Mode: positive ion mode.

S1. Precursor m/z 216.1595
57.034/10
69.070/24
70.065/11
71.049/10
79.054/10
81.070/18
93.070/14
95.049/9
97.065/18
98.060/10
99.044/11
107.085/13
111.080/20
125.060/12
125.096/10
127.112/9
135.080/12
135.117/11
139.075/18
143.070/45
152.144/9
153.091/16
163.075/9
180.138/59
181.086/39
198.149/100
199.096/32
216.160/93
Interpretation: Ion C11H22NO3+, likely [M+H]+ of C11H21NO3; structure open. Retention 97 s.
Peak formulas, by exact mass: m/z 57.034 C3H5O+ (loss of C8H17NO2); m/z 69.070 C5H9+ (loss of C6H13NO3); m/z 70.065 C4H8N+ (loss of C7H14O3); m/z 71.049 C4H7O+ (loss of C7H15NO2); m/z 79.054 C6H7+ (loss of C5H15NO3); m/z 81.070 C6H9+ (loss of C5H13NO3); m/z 93.070 C7H9+ (loss of C4H13NO3); m/z 95.049 C6H7O+ (loss of C5H15NO2); m/z 97.065 C6H9O+ (loss of C5H13NO2); m/z 98.060 C5H8NO+ (loss of C6H14O2); m/z 99.044 C5H7O2+ (loss of C6H15NO); m/z 107.085 C8H11+ (loss of C3H11NO3); m/z 111.080 C7H11O+ (loss of C4H11NO2); m/z 125.096 C8H13O+ (loss of C3H9NO2); m/z 127.112 C8H15O+ (loss of C3H7NO2); m/z 135.080 C9H11O+ (loss of C2H11NO2); m/z 135.117 C10H15+ (loss of CH7NO3); m/z 139.075 C8H11O2+ (loss of C3H11NO); m/z 143.070 C7H11O3+ (loss of C4H11N); m/z 152.144 C10H18N+ (loss of CH2O2 + H2O); m/z 153.091 C9H13O2+ (loss of C2H9NO); m/z 180.138 C11H18NO+ (loss of 2 H2O); m/z 198.149 C11H20NO2+ (loss of H2O); m/z 216.160 precursor

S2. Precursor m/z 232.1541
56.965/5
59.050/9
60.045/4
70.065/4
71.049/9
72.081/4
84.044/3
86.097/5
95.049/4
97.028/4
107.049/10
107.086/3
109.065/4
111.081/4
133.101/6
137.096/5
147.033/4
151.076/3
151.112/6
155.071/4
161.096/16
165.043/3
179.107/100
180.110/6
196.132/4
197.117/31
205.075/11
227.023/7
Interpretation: Ion C11H22NO4+, likely [M+NH4]+ of C11H18O4; structure open. Retention 91 s.
Peak formulas, by exact mass: m/z 59.050 C3H7O+ (loss of C8H15NO3); m/z 71.049 C4H7O+ (loss of C7H15NO3); m/z 97.028 C5H5O2+ (loss of C6H17NO2); m/z 107.049 C7H7O+ (loss of C4H15NO3); m/z 109.065 C7H9O+ (loss of C4H13NO3); m/z 133.101 C10H13+ (loss of CH9NO4); m/z 137.096 C9H13O+ (loss of C2H9NO3); m/z 151.112 C10H15O+ (loss of CH7NO3); m/z 155.071 C8H11O3+ (loss of C3H11NO); m/z 161.096 C11H13O+ (loss of H9NO3); m/z 179.107 C11H15O2+ (loss of 2 H2O + NH3); m/z 196.132 C11H18NO2+ (loss of 2 H2O); m/z 197.117 C11H17O3+ (loss of H2O + NH3)

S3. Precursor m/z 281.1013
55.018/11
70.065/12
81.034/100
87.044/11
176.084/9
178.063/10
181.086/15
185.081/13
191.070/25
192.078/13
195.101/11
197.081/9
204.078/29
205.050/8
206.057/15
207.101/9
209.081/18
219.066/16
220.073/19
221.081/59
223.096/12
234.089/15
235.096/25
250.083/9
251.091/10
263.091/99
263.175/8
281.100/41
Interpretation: Level 4: C14H17O6+. Retention 93 s.
Peak formulas, by exact mass: m/z 55.018 C3H3O+; m/z 81.034 C5H5O+; m/z 87.044 C4H7O2+ (loss of C10H10O4); m/z 181.086 C10H13O3+ (loss of C4H4O3); m/z 185.081 C9H13O4+ (loss of C5H4O2); m/z 191.070 C11H11O3+ (loss of C3H6O3); m/z 192.078 C11H12O3+•; m/z 195.101 C11H15O3+ (loss of C3H2O3); m/z 197.081 C10H13O4+ (loss of C4H4O2); m/z 204.078 C12H12O3+•; m/z 205.050 C11H9O4+ (loss of C3H8O2); m/z 206.057 C11H10O4+•; m/z 207.101 C12H15O3+ (loss of C2H2O3); m/z 209.081 C11H13O4+ (loss of C3H4O2); m/z 219.066 C12H11O4+ (loss of C2H6O2); m/z 220.073 C12H12O4+•; m/z 221.081 C12H13O4+ (loss of C2H4O2); m/z 223.096 C12H15O4+ (loss of C2H2O2); m/z 234.089 C13H14O4+•; m/z 235.096 C13H15O4+ (loss of CH2O2); m/z 251.091 C13H15O5+ (loss of CH2O); m/z 263.091 C14H15O5+ (loss of H2O); m/z 281.100 precursor

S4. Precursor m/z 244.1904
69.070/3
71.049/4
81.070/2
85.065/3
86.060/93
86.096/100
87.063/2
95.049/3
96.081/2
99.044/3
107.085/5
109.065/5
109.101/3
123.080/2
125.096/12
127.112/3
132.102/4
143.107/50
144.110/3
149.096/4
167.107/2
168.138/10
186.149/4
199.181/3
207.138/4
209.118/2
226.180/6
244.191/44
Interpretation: Ion C13H26NO3+, likely [M+H]+ of C13H25NO3; structure open. Likely class: Carboxylic acids and derivatives. Retention 96 s.
Peak formulas, by exact mass: m/z 71.049 C4H7O+ (loss of C9H19NO2); m/z 86.060 C4H8NO+ (loss of C9H18O2); m/z 86.096 C5H12N+ (loss of C8H14O3); m/z 107.085 C8H11+ (loss of C5H15NO3); m/z 109.065 C7H9O+ (loss of C6H17NO2); m/z 125.096 C8H13O+ (loss of C5H13NO2); m/z 132.102 C6H14NO2+ (loss of C7H12O); m/z 143.107 C8H15O2+ (loss of C5H11NO); m/z 168.138 C10H18NO+ (loss of C3H8O2); m/z 226.180 C13H24NO2+ (loss of H2O); m/z 244.191 precursor

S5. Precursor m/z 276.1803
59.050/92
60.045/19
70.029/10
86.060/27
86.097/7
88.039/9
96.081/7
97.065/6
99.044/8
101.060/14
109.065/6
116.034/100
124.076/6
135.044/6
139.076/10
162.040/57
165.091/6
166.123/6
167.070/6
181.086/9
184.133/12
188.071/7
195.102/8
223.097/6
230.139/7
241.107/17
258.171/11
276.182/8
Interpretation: The ion is C13H26NO5+. Retention 91 s.
Peak formulas, by exact mass: m/z 59.050 C3H7O+; m/z 60.045 C2H6NO+; m/z 70.029 C3H4NO+; m/z 86.060 C4H8NO+ (loss of C9H18O4); m/z 86.097 C5H12N+ (loss of C8H14O5); m/z 88.039 C3H6NO2+ (loss of C10H20O3); m/z 96.081 C6H10N+ (loss of C7H16O5); m/z 97.065 C6H9O+ (loss of C7H17NO4); m/z 99.044 C5H7O2+ (loss of C8H19NO3); m/z 101.060 C5H9O2+ (loss of C8H17NO3); m/z 109.065 C7H9O+ (loss of C6H17NO4); m/z 116.034 C4H6NO3+ (loss of C9H20O2); m/z 124.076 C7H10NO+ (loss of C6H16O4); m/z 135.044 C8H7O2+ (loss of C5H19NO3); m/z 139.076 C8H11O2+ (loss of C5H15NO3); m/z 162.040 C5H8NO5+ (loss of C8H18); m/z 165.091 C10H13O2+ (loss of C3H13NO3); m/z 166.123 C10H16NO+ (loss of C3H10O4); m/z 181.086 C10H13O3+ (loss of C3H13NO2); m/z 184.133 C10H18NO2+ (loss of C3H8O3); m/z 195.102 C11H15O3+ (loss of C2H11NO2); m/z 230.139 C11H20NO4+ (loss of C2H6O); m/z 258.171 C13H24NO4+ (loss of H2O); m/z 276.182 precursor

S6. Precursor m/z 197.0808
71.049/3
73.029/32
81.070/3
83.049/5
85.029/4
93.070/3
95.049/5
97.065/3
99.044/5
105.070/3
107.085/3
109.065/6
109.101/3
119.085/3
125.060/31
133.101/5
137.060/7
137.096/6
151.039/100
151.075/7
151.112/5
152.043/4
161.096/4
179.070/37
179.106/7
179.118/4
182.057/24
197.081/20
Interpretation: The ion is C10H13O4+. Likely class: Organooxygen compounds. Retention 96 s.
Peak formulas, by exact mass: m/z 73.029 C3H5O2+ (loss of C7H8O2); m/z 83.049 C5H7O+ (loss of C5H6O3); m/z 95.049 C6H7O+ (loss of C4H6O3); m/z 99.044 C5H7O2+ (loss of C5H6O2); m/z 109.065 C7H9O+ (loss of C3H4O3); m/z 125.060 C7H9O2+ (loss of C3H4O2); m/z 137.060 C8H9O2+ (loss of C2H4O2); m/z 151.039 C8H7O3+ (loss of C2H6O); m/z 151.075 C9H11O2+ (loss of CH2O2); m/z 179.070 C10H11O3+ (loss of H2O); m/z 182.057 C9H10O4+•; m/z 197.081 precursor

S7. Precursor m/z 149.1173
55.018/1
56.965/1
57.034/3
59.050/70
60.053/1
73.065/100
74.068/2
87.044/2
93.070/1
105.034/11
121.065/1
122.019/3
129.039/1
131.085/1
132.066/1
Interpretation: Ion C7H17O3+, likely [M+H]+ of C7H16O3; structure open. Likely class: Organooxygen compounds. Retention 92 s.
Peak formulas, by exact mass: m/z 59.050 C3H7O+ (loss of C4H10O2); m/z 73.065 C4H9O+ (loss of C3H8O2)

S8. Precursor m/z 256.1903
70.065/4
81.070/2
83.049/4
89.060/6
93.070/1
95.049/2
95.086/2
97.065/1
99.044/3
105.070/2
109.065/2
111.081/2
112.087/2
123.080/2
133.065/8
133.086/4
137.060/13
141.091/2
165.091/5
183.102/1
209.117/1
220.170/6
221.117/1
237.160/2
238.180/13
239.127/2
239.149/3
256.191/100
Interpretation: The ion is C14H26NO3+. Retention 97 s.
Peak formulas, by exact mass: m/z 70.065 C4H8N+ (loss of C10H18O3); m/z 81.070 C6H9+ (loss of C8H17NO3); m/z 83.049 C5H7O+ (loss of C9H19NO2); m/z 93.070 C7H9+ (loss of C7H17NO3); m/z 95.049 C6H7O+ (loss of C8H19NO2); m/z 95.086 C7H11+ (loss of C7H15NO3); m/z 97.065 C6H9O+ (loss of C8H17NO2); m/z 99.044 C5H7O2+ (loss of C9H19NO); m/z 105.070 C8H9+ (loss of C6H17NO3); m/z 109.065 C7H9O+ (loss of C7H17NO2); m/z 111.081 C7H11O+ (loss of C7H15NO2); m/z 123.080 C8H11O+ (loss of C6H15NO2); m/z 133.065 C9H9O+ (loss of C5H17NO2); m/z 137.060 C8H9O2+ (loss of C6H17NO); m/z 141.091 C8H13O2+ (loss of C6H13NO); m/z 183.102 C10H15O3+ (loss of C4H11N); m/z 220.170 C14H22NO+ (loss of 2 H2O); m/z 238.180 C14H24NO2+ (loss of H2O); m/z 256.191 precursor

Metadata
Source given for the study: environmental samples
MS platform: Q Exactive
Preparation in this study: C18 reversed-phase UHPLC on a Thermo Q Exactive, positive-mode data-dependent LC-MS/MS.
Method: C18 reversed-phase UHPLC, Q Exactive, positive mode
Title: EMP 500 Metabolomics
Repository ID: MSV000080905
